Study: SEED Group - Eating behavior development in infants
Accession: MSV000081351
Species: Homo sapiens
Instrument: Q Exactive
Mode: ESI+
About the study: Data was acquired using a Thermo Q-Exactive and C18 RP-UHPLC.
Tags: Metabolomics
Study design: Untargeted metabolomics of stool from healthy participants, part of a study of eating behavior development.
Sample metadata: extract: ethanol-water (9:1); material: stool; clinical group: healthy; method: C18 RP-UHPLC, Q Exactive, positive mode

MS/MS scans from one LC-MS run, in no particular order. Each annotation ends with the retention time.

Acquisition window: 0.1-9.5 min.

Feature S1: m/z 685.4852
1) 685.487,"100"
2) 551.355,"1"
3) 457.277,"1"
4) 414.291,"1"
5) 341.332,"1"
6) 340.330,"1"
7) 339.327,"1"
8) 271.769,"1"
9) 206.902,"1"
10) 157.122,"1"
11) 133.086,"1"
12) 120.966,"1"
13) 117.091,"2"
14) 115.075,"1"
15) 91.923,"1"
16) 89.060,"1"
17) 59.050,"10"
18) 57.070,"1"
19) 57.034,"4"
Likely formula C36H70O10 ([M+Na]+, ion C36H70NaO10+). Another ion of the same compound would help confirm this. Eluted at 9.03 min.
Peak formulas, by exact mass: m/z 685.487 precursor; m/z 457.277 C22H42NaO8+; m/z 157.122 C9H17O2+; m/z 117.091 C6H13O2+; m/z 115.075 C6H11O2+; m/z 59.050 C3H7O+; m/z 57.070 C4H9+; m/z 57.034 C3H5O+

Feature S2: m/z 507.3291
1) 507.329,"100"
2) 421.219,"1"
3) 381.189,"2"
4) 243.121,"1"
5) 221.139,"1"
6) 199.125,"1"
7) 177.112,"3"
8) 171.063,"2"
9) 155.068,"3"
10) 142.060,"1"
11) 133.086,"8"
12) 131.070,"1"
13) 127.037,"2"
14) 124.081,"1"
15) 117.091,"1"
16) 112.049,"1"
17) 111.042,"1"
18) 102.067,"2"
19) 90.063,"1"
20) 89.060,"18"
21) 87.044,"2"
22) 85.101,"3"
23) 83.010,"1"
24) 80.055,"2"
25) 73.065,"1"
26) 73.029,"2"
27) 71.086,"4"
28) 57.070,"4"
Likely formula C27H48O7 ([M+Na]+, ion C27H48NaO7+). Eluted at 6.74 min.
Candidates for C27H48O7 [M+Na]+, with the chance of each: CCCCCCC(C)(C)c1ccc(OCCOCCOCCOCCOCCOCCO)cc1: 0.35; CCCCCCCCCc1ccc(OCCOCCOCCOCCOCCOCCO)cc1: 0.06; other: 0.59
Peak formulas, by exact mass: m/z 507.329 precursor; m/z 421.219 C21H34NaO7+ loss of C6H14; m/z 381.189 C18H30NaO7+; m/z 243.121 C10H20NaO5+; m/z 171.063 C6H12NaO4+; m/z 155.068 C6H12NaO3+; m/z 127.037 C4H8NaO3+; m/z 117.091 C6H13O2+; m/z 111.042 C4H8NaO2+; m/z 87.044 C4H7O2+; m/z 85.101 C6H13+; m/z 83.010 C2H4NaO2+; m/z 73.065 C4H9O+; m/z 73.029 C3H5O2+; m/z 71.086 C5H11+; m/z 57.070 C4H9+

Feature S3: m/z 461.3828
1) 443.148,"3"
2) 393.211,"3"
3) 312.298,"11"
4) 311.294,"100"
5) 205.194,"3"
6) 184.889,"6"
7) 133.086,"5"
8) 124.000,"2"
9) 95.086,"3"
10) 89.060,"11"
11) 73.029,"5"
Likely formula C26H52O6 ([M+H]+, ion C26H53O6+). Eluted at 8.64 min.
Candidates for C26H52O6 [M+H]+, with the chance of each: 2-[2-[2-(2-hydroxyethoxy)ethoxy]ethoxy]ethyl octadecanoate, CCCCCCCCCCCCCCCCCC(=O)OCCOCCOCCOCCO: 0.42; other: 0.58
Peak formulas, by exact mass: m/z 311.294 C20H39O2+; m/z 73.029 C3H5O2+

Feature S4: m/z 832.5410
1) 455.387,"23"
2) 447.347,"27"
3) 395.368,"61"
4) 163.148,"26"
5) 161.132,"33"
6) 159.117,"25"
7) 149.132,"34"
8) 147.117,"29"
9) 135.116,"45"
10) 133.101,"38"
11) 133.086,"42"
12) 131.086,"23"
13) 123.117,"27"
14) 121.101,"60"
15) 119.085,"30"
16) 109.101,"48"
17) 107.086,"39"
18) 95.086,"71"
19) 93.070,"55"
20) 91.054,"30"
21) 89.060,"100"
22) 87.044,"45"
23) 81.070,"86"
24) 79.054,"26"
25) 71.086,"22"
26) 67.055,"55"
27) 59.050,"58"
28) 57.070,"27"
Formula C43H74O14 ([M+NH4]+), rings plus double bonds: 7. No structure assigned. Eluted at 8.16 min.
Peak formulas, by exact mass: m/z 455.387 C31H51O2+; m/z 447.347 C28H47O4+; m/z 395.368 C29H47+; m/z 163.148 C12H19+; m/z 161.132 C12H17+; m/z 159.117 C12H15+; m/z 149.132 C11H17+; m/z 147.117 C11H15+; m/z 135.116 C10H15+; m/z 131.086 C10H11+; m/z 123.117 C9H15+; m/z 121.101 C9H13+; m/z 119.085 C9H11+; m/z 109.101 C8H13+; m/z 107.086 C8H11+; m/z 95.086 C7H11+; m/z 93.070 C7H9+; m/z 91.054 C7H7+; m/z 89.060 C4H9O2+; m/z 87.044 C4H7O2+; m/z 81.070 C6H9+; m/z 79.054 C6H7+; m/z 71.086 C5H11+; m/z 67.055 C5H7+; m/z 59.050 C3H7O+; m/z 57.070 C4H9+

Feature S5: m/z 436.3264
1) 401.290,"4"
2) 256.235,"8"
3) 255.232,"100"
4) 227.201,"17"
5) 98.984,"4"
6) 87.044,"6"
Likely formula C22H42O7 ([M+NH4]+, ion C22H46NO7+). Eluted at 7.30 min.
Candidates for C22H42O7 [M+NH4]+, with the chance of each: CCCCCCCCCCCCCC(=O)OCCOCCOCCOCC(=O)O (in silico): 0.16; 2-[2-[2-(2-acetyloxyethoxy)ethoxy]ethoxy]ethyl dodecanoate, CCCCCCCCCCCC(=O)OCCOCCOCCOCCOC(C)=O: 0.09; other: 0.75
Peak formulas, by exact mass: m/z 401.290 C22H41O6+ loss of H2O + NH3; m/z 255.232 C16H31O2+; m/z 227.201 C14H27O2+; m/z 87.044 C4H7O2+

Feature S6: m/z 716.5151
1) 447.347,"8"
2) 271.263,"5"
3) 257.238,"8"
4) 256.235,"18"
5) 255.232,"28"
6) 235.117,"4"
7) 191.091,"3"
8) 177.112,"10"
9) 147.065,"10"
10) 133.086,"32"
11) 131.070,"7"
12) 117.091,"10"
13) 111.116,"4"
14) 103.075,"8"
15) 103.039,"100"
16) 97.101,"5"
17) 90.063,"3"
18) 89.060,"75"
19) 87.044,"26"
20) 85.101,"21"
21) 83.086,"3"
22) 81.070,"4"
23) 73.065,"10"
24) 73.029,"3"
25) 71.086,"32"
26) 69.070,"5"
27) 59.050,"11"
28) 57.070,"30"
Likely formula C35H70O13 ([M+NH4]+, ion C35H74NO13+). Eluted at 7.18 min.
Candidates for C35H70O13 [M+NH4]+, with the chance of each: CCCCCCCCCCCCCOCCOCCOCCOCCOCCOCCOCCOCCOCCOCCOCC(=O)O: 0.49; other: 0.51
Peak formulas, by exact mass: m/z 271.263 C17H35O2+; m/z 255.232 C16H31O2+; m/z 177.112 C8H17O4+; m/z 147.065 C6H11O4+; m/z 131.070 C6H11O3+; m/z 117.091 C6H13O2+; m/z 103.075 C5H11O2+; m/z 103.039 C4H7O3+; m/z 97.101 C7H13+; m/z 89.060 C4H9O2+; m/z 87.044 C4H7O2+; m/z 85.101 C6H13+; m/z 73.065 C4H9O+; m/z 71.086 C5H11+; m/z 69.070 C5H9+; m/z 59.050 C3H7O+; m/z 57.070 C4H9+

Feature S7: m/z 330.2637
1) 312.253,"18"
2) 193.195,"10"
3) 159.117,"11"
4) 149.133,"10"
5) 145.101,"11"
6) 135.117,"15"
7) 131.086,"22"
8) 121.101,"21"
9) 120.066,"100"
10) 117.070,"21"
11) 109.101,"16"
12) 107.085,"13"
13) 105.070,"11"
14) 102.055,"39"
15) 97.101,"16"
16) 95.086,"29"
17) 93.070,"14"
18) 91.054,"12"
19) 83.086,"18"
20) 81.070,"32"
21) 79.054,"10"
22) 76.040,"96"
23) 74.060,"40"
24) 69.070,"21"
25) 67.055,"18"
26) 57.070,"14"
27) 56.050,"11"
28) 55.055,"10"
Level 3: related to FA 20:4 amide of threonine, with -C6H4 (-76.0313 Da). Formula C18H35NO4, [M+H]+. The scaffold is a hypothesis. Eluted at 6.33 min.
Peak formulas, by exact mass: m/z 193.195 C14H25+; m/z 159.117 C12H15+; m/z 149.133 C11H17+; m/z 145.101 C11H13+; m/z 135.117 C10H15+; m/z 131.086 C10H11+; m/z 121.101 C9H13+; m/z 120.066 C4H10NO3+; m/z 117.070 C9H9+; m/z 109.101 C8H13+; m/z 107.085 C8H11+; m/z 105.070 C8H9+; m/z 102.055 C4H8NO2+; m/z 95.086 C7H11+; m/z 93.070 C7H9+; m/z 91.054 C7H7+; m/z 83.086 C6H11+; m/z 81.070 C6H9+; m/z 79.054 C6H7+; m/z 74.060 C3H8NO+; m/z 69.070 C5H9+; m/z 67.055 C5H7+; m/z 57.070 C4H9+; m/z 56.050 C3H6N+; m/z 55.055 C4H7+

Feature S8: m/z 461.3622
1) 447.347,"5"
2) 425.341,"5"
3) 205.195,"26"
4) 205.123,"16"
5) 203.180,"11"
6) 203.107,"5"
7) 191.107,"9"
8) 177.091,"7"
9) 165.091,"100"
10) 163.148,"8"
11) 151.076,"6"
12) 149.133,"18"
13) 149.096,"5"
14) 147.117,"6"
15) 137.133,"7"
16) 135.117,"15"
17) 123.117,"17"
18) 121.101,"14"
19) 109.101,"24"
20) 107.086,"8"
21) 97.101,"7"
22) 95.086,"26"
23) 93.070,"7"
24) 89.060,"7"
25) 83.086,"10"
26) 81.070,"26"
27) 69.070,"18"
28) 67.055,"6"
The ion is C29H49O4+. Class: Prenol lipids. Eluted at 6.37 min.
Peak formulas, by exact mass: m/z 447.347 C28H47O4+ loss of CH2; m/z 425.341 C29H45O2+ loss of 2 H2O; m/z 205.195 C15H25+; m/z 205.123 C13H17O2+; m/z 203.180 C15H23+; m/z 203.107 C13H15O2+; m/z 191.107 C12H15O2+; m/z 177.091 C11H13O2+; m/z 165.091 C10H13O2+; m/z 163.148 C12H19+; m/z 151.076 C9H11O2+; m/z 149.133 C11H17+; m/z 149.096 C10H13O+; m/z 147.117 C11H15+; m/z 137.133 C10H17+; m/z 135.117 C10H15+; m/z 123.117 C9H15+; m/z 121.101 C9H13+; m/z 109.101 C8H13+; m/z 107.086 C8H11+; m/z 97.101 C7H13+; m/z 95.086 C7H11+; m/z 93.070 C7H9+; m/z 83.086 C6H11+; m/z 81.070 C6H9+; m/z 69.070 C5H9+; m/z 67.055 C5H7+

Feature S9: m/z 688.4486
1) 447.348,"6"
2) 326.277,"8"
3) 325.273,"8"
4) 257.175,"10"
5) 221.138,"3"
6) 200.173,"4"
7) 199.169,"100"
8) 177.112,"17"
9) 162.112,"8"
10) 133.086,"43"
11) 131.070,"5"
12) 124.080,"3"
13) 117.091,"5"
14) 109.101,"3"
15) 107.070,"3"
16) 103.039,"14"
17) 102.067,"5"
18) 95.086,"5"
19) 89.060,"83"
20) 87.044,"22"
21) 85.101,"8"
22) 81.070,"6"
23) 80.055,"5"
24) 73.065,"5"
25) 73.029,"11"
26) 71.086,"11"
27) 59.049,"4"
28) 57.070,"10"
Likely formula C32H62O14 ([M+NH4]+, ion C32H66NO14+). Class: Carboxylic acids and derivatives. Eluted at 5.97 min.
Candidates for C32H62O14 [M+NH4]+, with the chance of each: CCCCCCCCCC(=O)OCCOCCOCCOCCOCCOCCOCCOCCOCCOCCOCC(=O)O: 0.50; CCCCCCCCCC(=O)OCCOC(=O)COCCOCCOCCOCCOCCOCCOCCOCCOCCO (in silico): 0.05; other: 0.45
Peak formulas, by exact mass: m/z 325.273 C20H37O3+; m/z 257.175 C14H25O4+; m/z 199.169 C12H23O2+; m/z 177.112 C8H17O4+; m/z 162.112 C7H16NO3+; m/z 131.070 C6H11O3+; m/z 117.091 C6H13O2+; m/z 103.039 C4H7O3+; m/z 95.086 C7H11+; m/z 89.060 C4H9O2+; m/z 87.044 C4H7O2+; m/z 85.101 C6H13+; m/z 81.070 C6H9+; m/z 73.065 C4H9O+; m/z 73.029 C3H5O2+; m/z 71.086 C5H11+; m/z 57.070 C4H9+

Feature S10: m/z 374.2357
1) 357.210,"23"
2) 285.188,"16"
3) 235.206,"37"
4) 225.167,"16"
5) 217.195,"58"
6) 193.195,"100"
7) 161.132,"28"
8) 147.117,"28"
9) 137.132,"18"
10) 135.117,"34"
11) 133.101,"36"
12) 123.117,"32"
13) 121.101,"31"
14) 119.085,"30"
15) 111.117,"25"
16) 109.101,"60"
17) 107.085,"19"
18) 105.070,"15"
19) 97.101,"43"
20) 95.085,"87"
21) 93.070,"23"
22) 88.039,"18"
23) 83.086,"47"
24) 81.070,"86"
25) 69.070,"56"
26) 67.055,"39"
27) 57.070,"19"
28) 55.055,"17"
Likely formula C19H35NO4S ([M+H]+, ion C19H36NO4S+). Eluted at 5.66 min.
Candidates for C19H35NO4S [M+H]+, with the chance of each: CCCCCCC=CCCCCCC(CC(=O)O)SCC(N)C(=O)O (in silico): 0.10; other: 0.90
Peak formulas, by exact mass: m/z 357.210 C19H33O4S+ loss of NH3; m/z 285.188 C16H29O2S+ loss of C3H7NO2; m/z 235.206 C16H27O+; m/z 225.167 C14H25S+; m/z 217.195 C16H25+; m/z 193.195 C14H25+; m/z 161.132 C12H17+; m/z 147.117 C11H15+; m/z 137.132 C10H17+; m/z 135.117 C10H15+; m/z 123.117 C9H15+; m/z 121.101 C9H13+; m/z 119.085 C9H11+; m/z 111.117 C8H15+; m/z 109.101 C8H13+; m/z 107.085 C8H11+; m/z 105.070 C8H9+; m/z 97.101 C7H13+; m/z 95.085 C7H11+; m/z 93.070 C7H9+; m/z 88.039 C3H6NO2+; m/z 83.086 C6H11+; m/z 81.070 C6H9+; m/z 69.070 C5H9+; m/z 67.055 C5H7+; m/z 57.070 C4H9+; m/z 55.055 C4H7+

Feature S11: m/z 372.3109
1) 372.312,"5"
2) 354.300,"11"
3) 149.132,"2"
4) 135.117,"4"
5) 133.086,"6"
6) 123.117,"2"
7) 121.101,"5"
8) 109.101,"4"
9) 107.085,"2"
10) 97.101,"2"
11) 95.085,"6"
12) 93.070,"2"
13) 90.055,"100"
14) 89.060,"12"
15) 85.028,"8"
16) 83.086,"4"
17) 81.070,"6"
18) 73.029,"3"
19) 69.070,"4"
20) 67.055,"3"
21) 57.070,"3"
The ion is C21H42NO4+. Class: Carboxylic acids and derivatives. Eluted at 6.30 min.
Peak formulas, by exact mass: m/z 372.312 precursor; m/z 354.300 C21H40NO3+ loss of H2O; m/z 135.117 C10H15+; m/z 121.101 C9H13+; m/z 109.101 C8H13+; m/z 95.085 C7H11+; m/z 90.055 C3H8NO2+; m/z 85.028 C4H5O2+; m/z 81.070 C6H9+; m/z 69.070 C5H9+

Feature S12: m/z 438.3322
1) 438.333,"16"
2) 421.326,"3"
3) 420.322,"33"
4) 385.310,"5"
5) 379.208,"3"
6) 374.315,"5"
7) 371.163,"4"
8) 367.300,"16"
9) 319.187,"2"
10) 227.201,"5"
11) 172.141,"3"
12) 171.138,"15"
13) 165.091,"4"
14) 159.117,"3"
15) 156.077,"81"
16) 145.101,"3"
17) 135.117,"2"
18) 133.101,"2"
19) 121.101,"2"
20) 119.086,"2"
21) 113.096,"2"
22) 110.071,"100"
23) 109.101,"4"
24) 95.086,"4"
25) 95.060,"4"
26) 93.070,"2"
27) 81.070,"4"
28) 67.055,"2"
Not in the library, but it fragments like a known compound (CCCCCCCCCCCCCCCCCC(=O)NC(Cc1c[nH]cn1)C(=O)O) offset by +15.9949 = +O. So [M+H]+ of C24H43N3O4. Probably an extra oxygen (hydroxylated or oxidized form); the site is not known. The formula is firmer than the structure. Eluted at 5.67 min.
Peak formulas, by exact mass: m/z 438.333 precursor; m/z 420.322 C24H42N3O3+ loss of H2O; m/z 165.091 C10H13O2+; m/z 159.117 C12H15+; m/z 156.077 C6H10N3O2+; m/z 145.101 C11H13+; m/z 135.117 C10H15+; m/z 121.101 C9H13+; m/z 119.086 C9H11+; m/z 113.096 C7H13O+; m/z 110.071 C5H8N3+; m/z 109.101 C8H13+; m/z 95.086 C7H11+; m/z 95.060 C5H7N2+; m/z 93.070 C7H9+; m/z 81.070 C6H9+; m/z 67.055 C5H7+

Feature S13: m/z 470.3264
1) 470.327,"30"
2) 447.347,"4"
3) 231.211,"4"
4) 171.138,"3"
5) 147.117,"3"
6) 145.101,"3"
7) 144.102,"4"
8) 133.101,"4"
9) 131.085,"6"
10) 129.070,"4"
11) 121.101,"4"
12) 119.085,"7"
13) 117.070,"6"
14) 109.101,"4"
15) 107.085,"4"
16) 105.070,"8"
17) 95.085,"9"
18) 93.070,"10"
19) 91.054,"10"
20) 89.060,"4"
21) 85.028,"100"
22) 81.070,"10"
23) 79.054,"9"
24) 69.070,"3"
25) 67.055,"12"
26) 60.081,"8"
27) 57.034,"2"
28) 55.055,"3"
The ion is C29H44NO4+. Class: Fatty Acyls. Eluted at 7.04 min.
Peak formulas, by exact mass: m/z 470.327 precursor; m/z 144.102 C7H14NO2+; m/z 131.085 C10H11+; m/z 119.085 C9H11+; m/z 117.070 C9H9+; m/z 107.085 C8H11+; m/z 105.070 C8H9+; m/z 95.085 C7H11+; m/z 93.070 C7H9+; m/z 91.054 C7H7+; m/z 85.028 C4H5O2+; m/z 81.070 C6H9+; m/z 79.054 C6H7+; m/z 67.055 C5H7+; m/z 60.081 C3H10N+

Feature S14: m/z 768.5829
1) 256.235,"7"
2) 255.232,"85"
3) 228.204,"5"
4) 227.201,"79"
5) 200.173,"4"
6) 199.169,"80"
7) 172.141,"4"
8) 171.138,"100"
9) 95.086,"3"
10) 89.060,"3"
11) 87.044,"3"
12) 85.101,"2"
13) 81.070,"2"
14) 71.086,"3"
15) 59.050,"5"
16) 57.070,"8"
Likely formula C40H78O12 ([M+NH4]+, ion C40H82NO12+). Class: Glycerolipids. Eluted at 8.92 min.
Candidates for C40H78O12 [M+NH4]+, with the chance of each: CCCCCCCCCCCC(=O)OCCOCCOCCOCCOCCOCCOCCOCCOCCOC(=O)CCCCCCCCC: 0.44; CCCCCCCCCCCCCC(=O)OCCOCCOCCOCCOCCOCCOCCOCCOCCOC(=O)CCCCCCC (in silico): 0.08; other: 0.48
Peak formulas, by exact mass: m/z 255.232 C16H31O2+; m/z 227.201 C14H27O2+; m/z 199.169 C12H23O2+; m/z 171.138 C10H19O2+; m/z 59.050 C3H7O+; m/z 57.070 C4H9+

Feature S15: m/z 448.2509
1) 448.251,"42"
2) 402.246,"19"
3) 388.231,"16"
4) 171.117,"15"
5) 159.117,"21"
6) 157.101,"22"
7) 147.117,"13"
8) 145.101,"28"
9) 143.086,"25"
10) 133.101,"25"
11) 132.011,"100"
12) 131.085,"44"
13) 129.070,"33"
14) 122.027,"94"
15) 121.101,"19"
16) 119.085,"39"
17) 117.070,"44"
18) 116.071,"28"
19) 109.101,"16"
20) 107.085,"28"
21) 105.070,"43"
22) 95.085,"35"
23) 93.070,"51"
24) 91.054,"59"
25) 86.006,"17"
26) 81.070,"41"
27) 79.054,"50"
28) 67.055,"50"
Best ion formula, uncertain: C25H38NO4S+. Eluted at 5.85 min.
Peak formulas, by exact mass: m/z 448.251 precursor; m/z 402.246 C24H36NO2S+ loss of CH2O2; m/z 388.231 C23H34NO2S+ loss of C2H4O2; m/z 171.117 C13H15+; m/z 159.117 C12H15+; m/z 157.101 C12H13+; m/z 147.117 C11H15+; m/z 145.101 C11H13+; m/z 143.086 C11H11+; m/z 132.011 C4H6NO2S+; m/z 131.085 C10H11+; m/z 129.070 C10H9+; m/z 122.027 C3H8NO2S+; m/z 121.101 C9H13+; m/z 119.085 C9H11+; m/z 117.070 C9H9+; m/z 116.071 C5H10NO2+; m/z 109.101 C8H13+; m/z 107.085 C8H11+; m/z 105.070 C8H9+; m/z 95.085 C7H11+; m/z 93.070 C7H9+; m/z 91.054 C7H7+; m/z 86.006 C3H4NS+; m/z 81.070 C6H9+; m/z 79.054 C6H7+; m/z 67.055 C5H7+

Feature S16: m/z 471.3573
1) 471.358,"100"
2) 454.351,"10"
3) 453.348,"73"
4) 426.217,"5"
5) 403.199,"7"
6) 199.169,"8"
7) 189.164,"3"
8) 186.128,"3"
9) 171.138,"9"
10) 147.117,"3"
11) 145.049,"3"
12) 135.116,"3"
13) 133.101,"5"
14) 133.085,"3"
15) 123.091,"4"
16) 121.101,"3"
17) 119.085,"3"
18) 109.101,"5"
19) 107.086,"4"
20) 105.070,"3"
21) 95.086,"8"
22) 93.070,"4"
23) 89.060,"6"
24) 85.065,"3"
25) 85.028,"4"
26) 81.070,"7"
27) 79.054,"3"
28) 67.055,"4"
Formula only (level 4): ion C29H47N2O3+; adduct uncertain. Eluted at 5.66 min.
Peak formulas, by exact mass: m/z 471.358 precursor; m/z 453.348 C29H45N2O2+ loss of H2O; m/z 199.169 C12H23O2+; m/z 186.128 C13H16N+; m/z 171.138 C10H19O2+; m/z 147.117 C11H15+; m/z 135.116 C10H15+; m/z 123.091 C7H11N2+; m/z 121.101 C9H13+; m/z 119.085 C9H11+; m/z 109.101 C8H13+; m/z 107.086 C8H11+; m/z 105.070 C8H9+; m/z 95.086 C7H11+; m/z 93.070 C7H9+; m/z 85.065 C5H9O+; m/z 85.028 C4H5O2+; m/z 81.070 C6H9+; m/z 67.055 C5H7+

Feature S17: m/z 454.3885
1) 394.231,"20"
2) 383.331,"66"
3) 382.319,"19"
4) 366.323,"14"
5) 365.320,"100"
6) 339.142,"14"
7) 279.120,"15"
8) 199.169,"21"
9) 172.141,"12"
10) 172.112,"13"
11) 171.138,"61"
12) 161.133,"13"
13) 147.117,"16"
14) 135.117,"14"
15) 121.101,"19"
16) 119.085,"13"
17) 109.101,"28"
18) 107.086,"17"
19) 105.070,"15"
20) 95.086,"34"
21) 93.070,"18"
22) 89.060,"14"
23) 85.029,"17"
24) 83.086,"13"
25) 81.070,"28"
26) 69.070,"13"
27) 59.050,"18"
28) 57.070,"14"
Likely formula C27H48O4 ([M+NH4]+, ion C27H52NO4+). Eluted at 5.79 min.
Peak formulas, by exact mass: m/z 383.331 C27H43O+ loss of H9NO3; m/z 365.320 C27H41+ loss of H11NO4; m/z 199.169 C12H23O2+; m/z 172.112 C12H14N+; m/z 171.138 C10H19O2+; m/z 161.133 C12H17+; m/z 147.117 C11H15+; m/z 135.117 C10H15+; m/z 121.101 C9H13+; m/z 119.085 C9H11+; m/z 109.101 C8H13+; m/z 107.086 C8H11+; m/z 105.070 C8H9+; m/z 95.086 C7H11+; m/z 93.070 C7H9+; m/z 85.029 C4H5O2+; m/z 83.086 C6H11+; m/z 81.070 C6H9+; m/z 69.070 C5H9+; m/z 59.050 C3H7O+; m/z 57.070 C4H9+
